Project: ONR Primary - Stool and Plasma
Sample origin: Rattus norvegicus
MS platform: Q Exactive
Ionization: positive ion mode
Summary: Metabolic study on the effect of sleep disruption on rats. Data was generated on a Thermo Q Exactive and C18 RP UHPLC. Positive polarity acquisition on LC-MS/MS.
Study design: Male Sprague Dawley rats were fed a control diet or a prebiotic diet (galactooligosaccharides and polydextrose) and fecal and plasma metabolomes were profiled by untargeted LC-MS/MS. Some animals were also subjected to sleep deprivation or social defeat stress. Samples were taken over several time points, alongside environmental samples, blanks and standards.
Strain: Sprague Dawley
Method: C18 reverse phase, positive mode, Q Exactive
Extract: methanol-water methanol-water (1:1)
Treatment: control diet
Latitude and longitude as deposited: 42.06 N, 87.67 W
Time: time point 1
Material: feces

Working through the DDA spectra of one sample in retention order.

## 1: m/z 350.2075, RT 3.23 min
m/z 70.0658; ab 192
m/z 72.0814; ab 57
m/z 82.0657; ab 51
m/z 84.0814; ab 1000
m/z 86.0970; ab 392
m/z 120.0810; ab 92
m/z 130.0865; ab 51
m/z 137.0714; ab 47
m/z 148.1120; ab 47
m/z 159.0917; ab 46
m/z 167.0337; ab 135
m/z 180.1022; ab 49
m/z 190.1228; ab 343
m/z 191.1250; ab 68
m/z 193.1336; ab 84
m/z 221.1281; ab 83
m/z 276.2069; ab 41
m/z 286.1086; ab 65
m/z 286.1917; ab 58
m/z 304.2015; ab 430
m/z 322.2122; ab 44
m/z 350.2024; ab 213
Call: Composition C18H28N3O4+; not identified further. (p = 0.98).
Peak assignments: m/z 322.2122 C17H28N3O3+ loss of CO; m/z 304.2015 C17H26N3O2+ loss of CH2O2; m/z 286.1917 C17H24N3O+ loss of CH2O2 + H2O; m/z 276.2069 C16H26N3O+ loss of C2H2O3; m/z 221.1281 C12H17N2O2+; m/z 193.1336 C11H17N2O+; m/z 190.1228 C12H16NO+; m/z 180.1022 C10H14NO2+; m/z 167.0337 C8H7O4+; m/z 159.0917 C10H11N2+; m/z 148.1120 C10H14N+; m/z 137.0714 C7H9N2O+; m/z 130.0865 C6H12NO2+; m/z 120.0810 C8H10N+; m/z 86.0970 C5H12N+; m/z 84.0814 C5H10N+; m/z 82.0657 C5H8N+; m/z 72.0814 C4H10N+; m/z 70.0658 C4H8N+

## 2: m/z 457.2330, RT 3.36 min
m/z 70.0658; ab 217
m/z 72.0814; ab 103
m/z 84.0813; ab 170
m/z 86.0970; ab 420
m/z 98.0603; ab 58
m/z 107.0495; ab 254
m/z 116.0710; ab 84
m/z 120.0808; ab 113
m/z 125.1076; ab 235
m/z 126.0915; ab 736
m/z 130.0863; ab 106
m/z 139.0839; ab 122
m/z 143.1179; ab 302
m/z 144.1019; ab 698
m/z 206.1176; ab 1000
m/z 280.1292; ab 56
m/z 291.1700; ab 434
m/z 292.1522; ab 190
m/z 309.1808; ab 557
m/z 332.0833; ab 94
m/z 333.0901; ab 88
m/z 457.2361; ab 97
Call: Best ion formula, uncertain: C25H33N2O6+. (p = 0.50).
Possible structures for C25H32N2O6 [M+H]+ (probability): O=C(O)CCCN(CCCNC(=O)CCc1ccc(O)cc1)C(=O)CCc1ccc(O)cc1 (in silico), p=0.12; not listed, p=0.88
Peak assignments: m/z 457.2361 C25H33N2O6+ (precursor); m/z 309.1808 C16H25N2O4+; m/z 291.1700 C16H23N2O3+; m/z 206.1176 C12H16NO2+; m/z 144.1019 C7H14NO2+; m/z 143.1179 C7H15N2O+; m/z 130.0863 C6H12NO2+; m/z 126.0915 C7H12NO+; m/z 125.1076 C7H13N2+; m/z 120.0808 C8H10N+; m/z 116.0710 C5H10NO2+; m/z 107.0495 C7H7O+; m/z 98.0603 C5H8NO+; m/z 86.0970 C5H12N+; m/z 84.0813 C5H10N+; m/z 72.0814 C4H10N+; m/z 70.0658 C4H8N+

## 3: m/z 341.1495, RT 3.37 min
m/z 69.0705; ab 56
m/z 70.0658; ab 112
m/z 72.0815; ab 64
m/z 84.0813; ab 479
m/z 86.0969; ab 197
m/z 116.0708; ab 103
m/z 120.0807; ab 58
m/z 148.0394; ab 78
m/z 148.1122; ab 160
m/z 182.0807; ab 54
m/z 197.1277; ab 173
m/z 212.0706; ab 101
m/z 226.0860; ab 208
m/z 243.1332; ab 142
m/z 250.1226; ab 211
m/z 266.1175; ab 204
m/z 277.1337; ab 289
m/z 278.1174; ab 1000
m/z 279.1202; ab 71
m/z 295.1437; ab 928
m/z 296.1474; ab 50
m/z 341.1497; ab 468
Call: Level 4: C19H20N2O4 | [M+H]+.
Peak assignments: m/z 341.1497 C19H21N2O4+ (precursor); m/z 295.1437 C18H19N2O2+ loss of CH2O2; m/z 278.1174 C18H16NO2+ loss of CH5NO2; m/z 277.1337 C18H17N2O+ loss of CH2O2 + H2O; m/z 266.1175 C17H16NO2+ loss of C2H5NO2; m/z 250.1226 C17H16NO+ loss of C2H5NO3; m/z 226.0860 C14H12NO2+; m/z 212.0706 C13H10NO2+; m/z 182.0807 C9H12NO3+; m/z 148.1122 C10H14N+; m/z 148.0394 C8H6NO2+; m/z 120.0807 C8H10N+; m/z 116.0708 C5H10NO2+; m/z 86.0969 C5H12N+; m/z 84.0813 C5H10N+; m/z 72.0815 C4H10N+; m/z 70.0658 C4H8N+; m/z 69.0705 C5H9+

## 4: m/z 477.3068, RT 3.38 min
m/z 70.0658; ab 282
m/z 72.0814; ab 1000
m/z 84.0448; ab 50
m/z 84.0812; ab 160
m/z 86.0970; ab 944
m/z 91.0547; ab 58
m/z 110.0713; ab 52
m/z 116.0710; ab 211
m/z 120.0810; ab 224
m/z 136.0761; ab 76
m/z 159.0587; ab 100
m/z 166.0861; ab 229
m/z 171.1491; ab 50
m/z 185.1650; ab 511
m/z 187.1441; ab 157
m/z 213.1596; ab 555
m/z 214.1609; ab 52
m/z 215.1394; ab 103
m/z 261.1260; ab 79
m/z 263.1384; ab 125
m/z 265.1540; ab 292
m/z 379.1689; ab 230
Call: C25H41N4O5+; most likely C25H40N4O5 as [M+H]+. No structure assigned. Likely class: Polypeptides. (p = 0.96).
Possible structures for C25H40N4O5 [M+H]+ (probability): CCC(C)C(N)C(=O)NC(C(=O)NC(C(=O)NC(Cc1ccccc1)C(=O)O)C(C)C)C(C)C (in silico), p=0.19; CC(C)CC(N)C(=O)NC(C(=O)NC(C(=O)NC(Cc1ccccc1)C(=O)O)C(C)C)C(C)C (in silico), p=0.03; not listed, p=0.78
Peak assignments: m/z 265.1540 C14H21N2O3+; m/z 263.1384 C14H19N2O3+; m/z 215.1394 C10H19N2O3+; m/z 213.1596 C11H21N2O2+; m/z 187.1441 C9H19N2O2+; m/z 185.1650 C10H21N2O+; m/z 171.1491 C9H19N2O+; m/z 166.0861 C9H12NO2+; m/z 136.0761 C8H10NO+; m/z 120.0810 C8H10N+; m/z 116.0710 C5H10NO2+; m/z 110.0713 C5H8N3+; m/z 91.0547 C7H7+; m/z 86.0970 C5H12N+; m/z 84.0812 C5H10N+; m/z 84.0448 C4H6NO+; m/z 72.0814 C4H10N+; m/z 70.0658 C4H8N+

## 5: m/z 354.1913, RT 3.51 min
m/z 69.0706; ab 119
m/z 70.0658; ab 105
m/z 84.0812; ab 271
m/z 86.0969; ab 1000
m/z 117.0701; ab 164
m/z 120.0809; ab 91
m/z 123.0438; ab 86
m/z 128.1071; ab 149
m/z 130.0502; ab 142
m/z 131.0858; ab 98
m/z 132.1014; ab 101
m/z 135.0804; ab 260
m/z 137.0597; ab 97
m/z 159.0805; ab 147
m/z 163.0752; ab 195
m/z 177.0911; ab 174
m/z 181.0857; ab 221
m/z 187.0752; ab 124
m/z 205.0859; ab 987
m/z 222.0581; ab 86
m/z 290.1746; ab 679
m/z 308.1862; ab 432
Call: C18H28NO6+; most likely C18H27NO6 as [M+H]+. No structure assigned. Likely class: Carboxylic acids and derivatives. (p = 0.92).
Possible structures for C18H27NO6 [M+H]+ (probability): CCC(C)C(NC(=O)CC1CCC(=O)C1CC=CCC(=O)O)C(=O)O, p=0.47; not listed, p=0.53
Peak assignments: m/z 308.1862 C17H26NO4+ loss of CH2O2; m/z 290.1746 C17H24NO3+ loss of CH2O2 + H2O; m/z 205.0859 C12H13O3+; m/z 187.0752 C12H11O2+; m/z 181.0857 C10H13O3+; m/z 177.0911 C11H13O2+; m/z 163.0752 C10H11O2+; m/z 159.0805 C11H11O+; m/z 137.0597 C8H9O2+; m/z 135.0804 C9H11O+; m/z 132.1014 C6H14NO2+; m/z 131.0858 C10H11+; m/z 130.0502 C5H8NO3+; m/z 128.1071 C7H14NO+; m/z 123.0438 C7H7O2+; m/z 120.0809 C8H10N+; m/z 117.0701 C9H9+; m/z 86.0969 C5H12N+; m/z 84.0812 C5H10N+; m/z 70.0658 C4H8N+; m/z 69.0706 C5H9+

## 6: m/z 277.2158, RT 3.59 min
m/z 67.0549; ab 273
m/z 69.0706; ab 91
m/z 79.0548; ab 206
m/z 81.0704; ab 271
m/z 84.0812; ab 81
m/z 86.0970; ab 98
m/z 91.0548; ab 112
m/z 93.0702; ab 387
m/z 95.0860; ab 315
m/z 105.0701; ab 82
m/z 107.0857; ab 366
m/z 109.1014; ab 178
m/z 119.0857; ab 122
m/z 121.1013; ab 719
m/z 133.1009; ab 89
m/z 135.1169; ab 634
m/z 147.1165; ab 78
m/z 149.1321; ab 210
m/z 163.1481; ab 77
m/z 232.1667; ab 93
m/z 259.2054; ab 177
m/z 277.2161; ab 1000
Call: FA 18:3;O, C18H30O3, [M+H-H2O]+ (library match). Compound class: fatty acid.
Peak assignments: m/z 277.2161 C18H29O2+ (precursor); m/z 163.1481 C12H19+; m/z 149.1321 C11H17+; m/z 147.1165 C11H15+; m/z 135.1169 C10H15+; m/z 133.1009 C10H13+; m/z 121.1013 C9H13+; m/z 119.0857 C9H11+; m/z 109.1014 C8H13+; m/z 107.0857 C8H11+; m/z 105.0701 C8H9+; m/z 95.0860 C7H11+; m/z 93.0702 C7H9+; m/z 91.0548 C7H7+; m/z 81.0704 C6H9+; m/z 79.0548 C6H7+; m/z 69.0706 C5H9+; m/z 67.0549 C5H7+

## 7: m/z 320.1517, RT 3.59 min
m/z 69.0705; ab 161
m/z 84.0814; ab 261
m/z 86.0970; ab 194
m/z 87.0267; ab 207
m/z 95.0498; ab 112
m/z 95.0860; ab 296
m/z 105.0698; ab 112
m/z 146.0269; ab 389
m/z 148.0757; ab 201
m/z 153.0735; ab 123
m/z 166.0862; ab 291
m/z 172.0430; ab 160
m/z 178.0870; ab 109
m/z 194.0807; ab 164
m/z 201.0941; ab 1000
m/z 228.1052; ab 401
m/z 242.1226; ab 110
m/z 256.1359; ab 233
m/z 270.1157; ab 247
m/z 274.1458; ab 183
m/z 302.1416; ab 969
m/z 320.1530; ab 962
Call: C14H26NO5S+; most likely C14H25NO5S as [M+H]+. No structure assigned. Likely class: Carboxylic acids and derivatives. (p = 0.92).
Peak assignments: m/z 320.1530 C14H26NO5S+ (precursor); m/z 302.1416 C14H24NO4S+ loss of H2O; m/z 270.1157 C13H20NO3S+ loss of CH6O2; m/z 228.1052 C11H18NO2S+ loss of C3H8O3; m/z 201.0941 C10H17O2S+; m/z 172.0430 C7H10NO2S+; m/z 166.0862 C9H12NO2+; m/z 153.0735 C9H13S+; m/z 148.0757 C9H10NO+; m/z 146.0269 C5H8NO2S+; m/z 105.0698 C8H9+; m/z 95.0860 C7H11+; m/z 95.0498 C6H7O+; m/z 87.0267 C4H7S+; m/z 86.0970 C5H12N+; m/z 84.0814 C5H10N+; m/z 69.0705 C5H9+

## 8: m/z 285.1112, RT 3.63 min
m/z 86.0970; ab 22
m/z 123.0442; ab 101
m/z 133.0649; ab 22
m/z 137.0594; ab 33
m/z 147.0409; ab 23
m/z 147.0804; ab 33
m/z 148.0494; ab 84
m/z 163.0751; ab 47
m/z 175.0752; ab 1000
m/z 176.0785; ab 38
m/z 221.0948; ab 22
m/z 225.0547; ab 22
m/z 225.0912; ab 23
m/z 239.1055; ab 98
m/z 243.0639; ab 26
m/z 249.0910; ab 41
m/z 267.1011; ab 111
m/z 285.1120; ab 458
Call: Composition C17H17O4+; not identified further. (p = 0.92).
Peak assignments: m/z 285.1120 C17H17O4+ (precursor); m/z 267.1011 C17H15O3+ loss of H2O; m/z 249.0910 C17H13O2+ loss of 2 H2O; m/z 175.0752 C11H11O2+; m/z 163.0751 C10H11O2+; m/z 123.0442 C7H7O2+
